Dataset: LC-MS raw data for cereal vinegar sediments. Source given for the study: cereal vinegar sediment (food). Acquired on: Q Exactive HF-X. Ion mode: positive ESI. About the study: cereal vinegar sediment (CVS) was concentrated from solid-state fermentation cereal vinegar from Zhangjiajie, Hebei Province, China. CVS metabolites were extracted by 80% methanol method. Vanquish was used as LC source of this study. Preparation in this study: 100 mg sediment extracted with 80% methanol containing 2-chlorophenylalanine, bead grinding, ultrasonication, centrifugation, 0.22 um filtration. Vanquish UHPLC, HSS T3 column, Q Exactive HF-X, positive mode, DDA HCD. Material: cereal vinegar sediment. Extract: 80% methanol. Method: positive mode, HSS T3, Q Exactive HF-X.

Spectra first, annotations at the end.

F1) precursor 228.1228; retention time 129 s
69.034 6 (C4H5O+)
70.066 7 (C4H8N+)
73.029 7 (C3H5O2+)
81.034 7 (C5H5O+)
84.045 12 (C4H6NO+)
85.029 8 (C4H5O2+)
96.045 13 (C5H6NO+)
97.029 13 (C5H5O2+)
98.061 9 (C5H8NO+)
115.040 11 (C5H7O3+)
126.092 6 (C7H12NO+)
127.039 5 (C6H7O3+)
133.050 18 (C5H9O4+)
139.040 9 (C7H7O3+)
142.087 15 (C7H12NO2+)
151.087 6
154.087 8 (C8H12NO2+)
164.071 6 (C9H10NO2+)
182.081 100 (C9H12NO3+)
182.097 13
183.085 6
184.061 5 (C8H10NO4+)
193.098 6
200.092 16 (C9H14NO4+)
205.029 7
210.076 12
210.111 9
228.124 50 (C11H18NO4+ (precursor))
F2) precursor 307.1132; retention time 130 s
69.034 22 (C4H5O+)
81.034 28 (C5H5O+)
84.045 17 (C4H6NO+)
85.029 23 (C4H5O2+)
86.061 23 (C4H8NO+)
97.029 69 (C5H5O2+)
98.032 19
99.045 39 (C5H7O2+)
100.076 26 (C5H10NO+)
109.029 21 (C6H5O2+)
117.055 55 (C5H9O3+)
127.040 36 (C6H7O3+)
132.066 100 (C5H10NO3+)
134.046 31 (C4H8NO4+)
145.050 19 (C6H9O4+)
146.082 41 (C6H12NO3+)
158.997 17
162.040 17 (C5H8NO5+)
173.012 16
197.064 23
213.059 33
223.145 23
243.098 20 (C10H15N2O5+)
259.081 17
261.079 73
261.109 59 (C10H17N2O6+)
289.115 32
290.124 18
F3) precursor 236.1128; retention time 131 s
57.035 18 (C3H5O+)
69.034 29 (C4H5O+)
70.066 12 (C4H8N+)
73.029 31 (C3H5O2+)
74.061 25 (C3H8NO+)
81.034 23 (C5H5O+)
83.050 12 (C5H7O+)
85.029 30 (C4H5O2+)
86.061 20 (C4H8NO+)
97.029 30 (C5H5O2+)
98.061 13 (C5H8NO+)
99.044 12 (C5H7O2+)
111.044 17 (C6H7O2+)
126.092 15 (C7H12NO+)
129.055 13 (C6H9O3+)
144.066 89 (C6H10NO3+)
146.045 13 (C5H8NO4+)
163.977 15
172.097 21 (C8H14NO3+)
176.092 18 (C7H14NO4+)
190.053 22
190.071 85 (C7H12NO5+)
190.108 33 (C8H16NO4+)
200.092 100 (C9H14NO4+)
208.098 12
218.081 17
218.103 61 (C9H16NO5+)
236.113 27 (C9H18NO6+ (precursor))
F4) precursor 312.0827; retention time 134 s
69.034 5 (C4H5O+)
72.082 64 (C4H10N+)
73.029 6 (C3H5O2+)
85.029 7 (C4H5O2+)
88.077 4
90.056 6 (C3H8NO2+)
97.029 17 (C5H5O2+)
110.072 9 (C5H8N3+)
115.039 6 (C5H7O3+)
118.087 100
127.039 11 (C6H7O3+)
130.051 5 (C5H8NO3+)
133.050 8 (C5H9O4+)
145.050 6 (C6H9O4+)
150.059 4
156.078 5 (C6H10N3O2+)
168.066 15 (C8H10NO3+)
169.037 11
198.077 4 (C9H12NO4+)
250.083 4 (C11H12N3O4+)
266.078 61 (C11H12N3O5+)
266.109 4
276.062 6 (C12H10N3O5+)
276.110 11
294.073 13 (C12H12N3O6+)
294.119 30
295.069 5
312.084 65 (C12H14N3O7+ (precursor))
F5) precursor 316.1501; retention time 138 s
70.066 13 (C4H8N+)
84.045 5 (C4H6NO+)
84.082 12 (C5H10N+)
85.029 4
97.029 8 (C5H5O2+)
102.056 9 (C4H8NO2+)
105.038 11
114.055 5 (C5H8NO2+)
127.039 4
129.103 8 (C6H13N2O+)
130.087 5 (C6H12NO2+)
141.103 11 (C7H13N2O+)
142.087 11 (C7H12NO2+)
154.051 6 (C7H8NO3+)
173.056 6 (C6H9N2O4+)
184.061 100 (C8H10NO4+)
185.065 4
187.108 7 (C8H15N2O3+)
200.092 4
205.119 5 (C8H17N2O4+)
252.135 10 (C12H18N3O3+)
253.155 12
270.146 40 (C12H20N3O4+)
280.123 4
284.078 13
298.092 13
298.132 15
299.126 10 (C13H19N2O6+)
F6) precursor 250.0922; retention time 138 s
86.061 12 (C4H8NO+)
87.045 7 (C4H7O2+)
88.040 8 (C3H6NO2+)
88.076 6 (C4H10NO+)
95.061 5
97.029 5 (C5H5O2+)
98.061 6 (C5H8NO+)
116.071 18 (C5H10NO2+)
118.087 10 (C5H12NO2+)
126.056 5 (C6H8NO2+)
130.087 9 (C6H12NO2+)
132.066 5 (C5H10NO3+)
144.066 100 (C6H10NO3+)
144.102 5 (C7H14NO2+)
162.077 16 (C6H12NO4+)
168.103 5
172.061 5 (C7H10NO4+)
186.113 14
190.072 16 (C7H12NO5+)
196.098 11
202.108 14
204.088 20 (C8H14NO5+)
204.123 44
208.082 11 (C7H14NO6+)
214.108 32
232.119 67
233.093 7
250.094 26 (C9H16NO7+ (precursor))
F7) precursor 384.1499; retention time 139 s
81.034 10 (C5H5O+)
85.029 6 (C4H5O2+)
88.040 8 (C3H6NO2+)
97.029 5 (C5H5O2+)
126.055 9 (C6H8NO2+)
127.039 6 (C6H7O3+)
138.055 6 (C7H8NO2+)
144.066 13 (C6H10NO3+)
162.077 13 (C6H12NO4+)
174.077 6 (C7H12NO4+)
180.066 6 (C9H10NO3+)
186.077 9 (C8H12NO4+)
198.077 5 (C9H12NO4+)
204.087 16 (C8H14NO5+)
216.087 16 (C9H14NO5+)
220.082 7 (C8H14NO6+)
222.099 4
234.098 8 (C9H16NO6+)
252.086 12
258.098 7 (C11H16NO6+)
270.098 15 (C12H16NO6+)
282.098 13 (C13H16NO6+)
288.109 9 (C12H18NO7+)
300.109 14 (C13H18NO7+)
312.109 10 (C14H18NO7+)
330.119 53 (C14H20NO8+)
348.129 100 (C14H22NO9+)
366.140 40
F8) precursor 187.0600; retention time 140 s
53.039 10 (C4H5+)
69.034 91 (C4H5O+)
70.066 5
71.050 7 (C4H7O+)
76.040 4
81.034 100 (C5H5O+)
84.045 15
84.081 3
85.029 19 (C4H5O2+)
97.029 13 (C5H5O2+)
99.045 13 (C5H7O2+)
109.029 68 (C6H5O2+)
116.071 3
127.040 29 (C6H7O3+)
141.066 3
141.100 2
142.050 3
142.087 5
169.007 3
169.062 8
169.097 3
187.060 44 (C8H11O5+ (precursor))
F9) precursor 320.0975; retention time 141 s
70.066 20 (C4H8N+)
81.034 19 (C5H5O+)
85.029 25 (C4H5O2+)
88.040 23 (C3H6NO2+)
97.029 23 (C5H5O2+)
102.056 23 (C4H8NO2+)
125.048 24 (C6H7NO2+•)
127.039 27 (C6H7O3+)
134.045 43 (C4H8NO4+)
140.035 25 (C6H6NO3+)
146.045 40 (C5H8NO4+)
146.082 27 (C6H12NO3+)
158.045 100 (C6H8NO4+)
173.093 32
176.056 20 (C6H10NO5+)
178.050 31 (C9H8NO3+)
182.045 19 (C8H8NO4+)
196.061 28 (C9H10NO4+)
212.056 39 (C9H10NO5+)
224.056 22 (C10H10NO5+)
242.066 51
260.077 81 (C10H14NO7+)
274.140 22
278.088 22 (C10H16NO8+)
302.087 23
302.125 32
302.161 27
320.098 47 (C12H18NO9+ (precursor))
F10) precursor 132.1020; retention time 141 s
55.055 2
56.050 2
58.030 2
58.066 3
60.045 5 (C2H6NO+)
60.057 2
61.012 4
69.034 7 (C4H5O+)
69.071 4
70.066 2
73.029 4
73.066 3
84.045 3
84.082 15 (C5H10N+)
85.085 3
86.024 11
86.061 5 (C4H8NO+)
86.097 100 (C5H12N+)
87.027 9
87.045 2
87.100 2
90.092 3
97.029 9
114.056 3
114.092 7 (C6H12NO+)
132.103 10 (C6H14NO2+ (precursor))
F11) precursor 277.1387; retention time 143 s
69.034 7 (C4H5O+)
84.045 18 (C4H6NO+)
84.082 14 (C5H10N+)
85.029 11 (C4H5O2+)
97.029 25 (C5H5O2+)
102.056 57 (C4H8NO2+)
112.076 8 (C6H10NO+)
126.092 15 (C7H12NO+)
127.039 8 (C6H7O3+)
128.071 10 (C6H10NO2+)
130.050 16 (C5H8NO3+)
130.087 7 (C6H12NO2+)
144.102 32 (C7H14NO2+)
148.061 14 (C5H10NO4+)
156.102 10 (C8H14NO2+)
173.013 10
175.019 7
187.018 9
205.029 14
213.087 11 (C9H13N2O4+)
223.040 9
231.106 7
232.119 13 (C10H18NO5+)
241.080 11
242.103 41 (C11H16NO5+)
259.121 8
260.078 7
260.113 100 (C11H18NO6+)
F12) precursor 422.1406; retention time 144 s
72.045 7 (C3H6NO+)
81.034 16 (C5H5O+)
84.045 9 (C4H6NO+)
102.056 27 (C4H8NO2+)
111.045 15 (C6H7O2+)
117.066 7 (C4H9N2O2+)
118.050 84 (C4H8NO3+)
128.071 21 (C6H10NO2+)
130.050 10 (C5H8NO3+)
145.061 15 (C5H9N2O3+)
148.061 16 (C5H10NO4+)
201.087 17 (C8H13N2O4+)
202.071 13 (C8H12NO5+)
225.124 10 (C11H17N2O3+)
229.083 34 (C9H13N2O5+)
230.067 23 (C9H12NO6+)
241.083 11 (C10H13N2O5+)
242.103 17 (C11H16NO5+)
247.093 100 (C9H15N2O6+)
255.135 7 (C12H19N2O4+)
259.093 22 (C10H15N2O6+)
260.113 12
275.088 17 (C10H15N2O7+)
290.133 8
338.209 29
368.221 16
386.148 17
404.159 34
F13) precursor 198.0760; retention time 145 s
96.045 2
97.029 5 (C5H5O2+)
108.045 4 (C6H6NO+)
108.081 3
112.040 4 (C5H6NO2+)
124.076 1
126.055 2
136.040 5 (C7H6NO2+)
136.076 14 (C8H10NO+)
140.035 7 (C6H6NO3+)
152.071 3 (C8H10NO2+)
152.107 2
154.050 74 (C7H8NO3+)
154.086 2
168.102 3
180.066 13 (C9H10NO3+)
180.102 5
198.076 100 (C9H12NO4+ (precursor))
F14) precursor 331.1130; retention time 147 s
70.066 39 (C4H8N+)
81.034 24 (C5H5O+)
84.045 20 (C4H6NO+)
97.029 73 (C5H5O2+)
127.040 24 (C6H7O3+)
130.050 27 (C5H8NO3+)
138.056 19 (C7H8NO2+)
150.092 100 (C9H12NO+)
169.061 58 (C7H9N2O3+)
170.081 34 (C8H12NO3+)
180.102 24 (C10H14NO2+)
182.119 21 (C10H16NO2+)
184.061 36 (C8H10NO4+)
187.072 63 (C7H11N2O4+)
198.088 27
198.113 39 (C10H16NO3+)
199.094 21 (C5H15N2O6+)
226.072 37 (C10H12NO5+)
237.088 34 (C11H13N2O4+)
241.119 18 (C11H17N2O4+)
265.083 20 (C12H13N2O5+)
267.099 21 (C12H15N2O5+)
277.083 35 (C13H13N2O5+)
283.129 92
295.094 34 (C13H15N2O6+)
313.105 32 (C13H17N2O7+)
313.143 69
331.115 59 (C13H19N2O8+ (precursor))
F15) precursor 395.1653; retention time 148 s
72.082 26 (C4H10N+)
81.034 2
110.072 5
127.039 2
150.092 17 (C9H12NO+)
156.077 6
180.103 4 (C10H14NO2+)
182.118 6 (C10H16NO2+)
198.113 6 (C10H16NO3+)
212.056 10 (C9H10NO5+)
216.124 17 (C10H18NO4+)
217.095 3
221.104 3
233.114 11 (C9H17N2O5+)
249.099 5
260.077 4
263.132 2
278.088 2
293.114 3
311.125 100 (C14H19N2O6+)
312.128 2
323.125 5 (C15H19N2O6+)
341.135 18 (C15H21N2O7+)
359.146 27 (C15H23N2O8+)
377.158 8 (C15H25N2O9+)
395.167 3 (C15H27N2O10+ (precursor))
F16) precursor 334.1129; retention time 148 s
70.066 13 (C4H8N+)
81.034 15 (C5H5O+)
84.045 11 (C4H6NO+)
84.082 23 (C5H10N+)
97.029 21 (C5H5O2+)
102.056 15 (C4H8NO2+)
128.071 12 (C6H10NO2+)
130.050 25 (C5H8NO3+)
142.050 17 (C6H8NO3+)
154.050 17 (C7H8NO3+)
160.097 21 (C7H14NO3+)
168.066 100 (C8H10NO3+)
172.061 29 (C7H10NO4+)
190.072 28 (C7H12NO5+)
192.066 12 (C10H10NO3+)
202.108 16 (C9H16NO4+)
208.098 13 (C11H14NO3+)
214.072 12 (C9H12NO5+)
217.083 15
240.087 22 (C11H14NO5+)
252.086 12
270.098 13 (C12H16NO6+)
288.109 45 (C12H18NO7+)
298.094 22 (C13H16NO7+)
298.130 17
316.104 16 (C13H18NO8+)
316.141 40
334.113 13 (C13H20NO9+ (precursor))
F17) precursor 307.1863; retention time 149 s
69.034 9 (C4H5O+)
72.082 8 (C4H10N+)
81.034 8 (C5H5O+)
84.045 11 (C4H6NO+)
84.082 23 (C5H10N+)
97.029 11 (C5H5O2+)
99.045 11 (C5H7O2+)
117.055 11 (C5H9O3+)
124.076 8 (C7H10NO+)
126.092 49 (C7H12NO+)
130.050 9 (C5H8NO3+)
144.066 8 (C6H10NO3+)
145.134 10 (C7H17N2O+)
152.071 16 (C8H10NO2+)
163.019 27
207.009 23
216.994 9
223.145 100 (C12H19N2O2+)
225.089 19
235.005 18
235.145 8 (C13H19N2O2+)
243.099 28
253.155 21 (C13H21N2O3+)
271.166 11 (C13H23N2O4+)
272.114 13
289.114 15
289.177 8 (C13H25N2O5+)
290.125 22
F18) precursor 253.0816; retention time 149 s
69.034 5 (C4H5O+)
70.066 6 (C4H8N+)
72.082 5
74.024 9 (C2H4NO2+)
81.034 7 (C5H5O+)
84.045 4 (C4H6NO+)
84.081 7 (C5H10N+)
85.029 10 (C4H5O2+)
97.029 12 (C5H5O2+)
109.030 5 (C6H5O2+)
121.029 5 (C7H5O2+)
126.091 5
127.039 6 (C6H7O3+)
130.050 5 (C5H8NO3+)
144.066 6 (C6H10NO3+)
145.050 6 (C6H9O4+)
150.055 5 (C8H8NO2+)
155.011 11
162.056 100 (C9H8NO2+)
189.068 6 (C10H9N2O2+)
191.082 10 (C10H11N2O2+)
197.056 8 (C8H9N2O4+)
207.079 5
208.060 5 (C10H10NO4+)
235.075 6
235.107 5
236.091 7
253.084 40 (C11H13N2O5+ (precursor))
F19) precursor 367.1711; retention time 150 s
69.034 4
72.082 34 (C4H10N+)
81.034 6 (C5H5O+)
84.045 4
85.029 10 (C4H5O2+)
97.029 10 (C5H5O2+)
109.029 6 (C6H5O2+)
126.055 5 (C6H8NO2+)
127.040 12 (C6H7O3+)
130.087 5 (C6H12NO2+)
145.050 6 (C6H9O4+)
150.092 15 (C9H12NO+)
156.077 5
180.103 4
182.118 4
184.061 13 (C8H10NO4+)
192.067 7 (C10H10NO3+)
198.114 6 (C10H16NO3+)
205.119 10 (C8H17N2O4+)
216.124 16 (C10H18NO4+)
217.119 12 (C9H17N2O4+)
234.134 17 (C10H20NO5+)
236.078 9 (C8H14NO7+)
251.103 4 (C12H15N2O4+)
283.130 100 (C13H19N2O5+)
313.142 16
331.155 26
349.130 4
F20) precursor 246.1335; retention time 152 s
55.055 5 (C4H7+)
72.082 100 (C4H10N+)
84.045 2
126.055 2
130.050 3
143.118 6
147.077 4
148.061 29 (C5H10NO4+)
171.113 3
182.082 5 (C9H12NO3+)
198.096 2
200.092 8 (C9H14NO4+)
200.128 3
228.087 14

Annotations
F1 (228.1228): Composition C11H18NO4+; not identified further. Confidence 0.99.
F2 (307.1132): Ion C11H19N2O8+, likely [M+H]+ of C11H18N2O8; structure open.
F3 (236.1128): Ion C9H18NO6+, likely [M+H]+ of C9H17NO6; structure open. Confidence 0.98.
F4 (312.0827): Best formula C12H13N3O7 as [M+H]+; not identified further.
F5 (316.1501): Composition C13H22N3O6+; not identified further.
F6 (250.0922): Composition C9H16NO7+; not identified further. Confidence 0.91.
F7 (384.1499): Ion C14H26NO11+, likely [M+H]+ of C14H25NO11; structure open. Confidence 0.98.
F8 (187.0600): Composition C8H11O5+; not identified further. Confidence 1.00.
F9 (320.0975): Composition C12H18NO9+; not identified further. Confidence 0.98.
F10 (132.1020): Ion C6H14NO2+, likely [M+H]+ of C6H13NO2; structure open. Likely class: Carboxylic acids and derivatives.
Chance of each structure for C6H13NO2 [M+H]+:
Leucine, CC(C)CC(N)C(=O)O, p=0.29
Isoleucine, CCC(C)C(N)C(=O)O, p=0.10
Norleucine, CCCCC(N)C(=O)O, p=0.04
none of these, p=0.57
F11 (277.1387): Best ion formula, uncertain: C11H21N2O6+. Confidence 0.89.
F12 (422.1406): Ion C15H24N3O11+, likely [M+H]+ of C15H23N3O11; structure open.
F13 (198.0760): Composition C9H12NO4+; not identified further.
F14 (331.1130): C13H19N2O8+ fits the precursor and fragments; [M+H]+ of C13H18N2O8. Structure not assigned.
F15 (395.1653): Ion C15H27N2O10+, likely [M+H]+ of C15H26N2O10; structure open.
Chance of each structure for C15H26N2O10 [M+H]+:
CC(C)C(NCC1(O)OCC(O)C(O)C1O)C(=O)NC(CC(=O)O)C(=O)O, p=0.15
none of these, p=0.85
F16 (334.1129): Composition C13H20NO9+; not identified further.
F17 (307.1863): Ion C13H27N2O6+, likely [M+H]+ of C13H26N2O6; structure open.
F18 (253.0816): Composition C11H13N2O5+; not identified further. Confidence 1.00.
F19 (367.1711): Ion C14H27N2O9+, likely [M+H]+ of C14H26N2O9; structure open. Confidence 0.91.
F20 (246.1335): Ion C11H20NO5+, likely [M+H]+ of C11H19NO5; structure open. Likely class: Carboxylic acids and derivatives.
